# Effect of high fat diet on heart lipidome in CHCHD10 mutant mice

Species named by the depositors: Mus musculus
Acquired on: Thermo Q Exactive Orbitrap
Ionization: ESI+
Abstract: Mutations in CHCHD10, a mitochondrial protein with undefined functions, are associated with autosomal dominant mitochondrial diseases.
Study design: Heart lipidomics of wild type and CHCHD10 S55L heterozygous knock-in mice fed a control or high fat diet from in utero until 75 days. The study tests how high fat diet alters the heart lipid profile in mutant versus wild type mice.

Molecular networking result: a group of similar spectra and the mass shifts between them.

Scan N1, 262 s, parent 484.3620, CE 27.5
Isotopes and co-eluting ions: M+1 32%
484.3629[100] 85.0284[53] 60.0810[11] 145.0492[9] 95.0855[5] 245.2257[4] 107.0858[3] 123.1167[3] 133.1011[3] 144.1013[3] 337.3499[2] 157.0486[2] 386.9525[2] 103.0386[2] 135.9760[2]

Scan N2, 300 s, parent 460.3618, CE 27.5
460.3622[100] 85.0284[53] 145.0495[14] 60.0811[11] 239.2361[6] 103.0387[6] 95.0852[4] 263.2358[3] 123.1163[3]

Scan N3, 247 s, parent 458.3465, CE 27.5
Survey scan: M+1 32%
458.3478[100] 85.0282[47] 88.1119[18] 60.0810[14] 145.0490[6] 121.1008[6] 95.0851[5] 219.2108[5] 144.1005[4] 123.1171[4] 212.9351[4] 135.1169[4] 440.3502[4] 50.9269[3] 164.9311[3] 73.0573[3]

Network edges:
N2 to N1: +24.0002, +C2
N3 to N2: +2.0153, +H2

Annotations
N2: [M+H]+ of CAR 18:0;O2, C25H49NO6 (rule-based lipid annotation).
N1: Level 3: CAR 20:2;O2 | C27H49NO6 | [M+H]+.
N3: Lipid: CAR 18:1;O2 (C25H47NO6, [M+H]+).
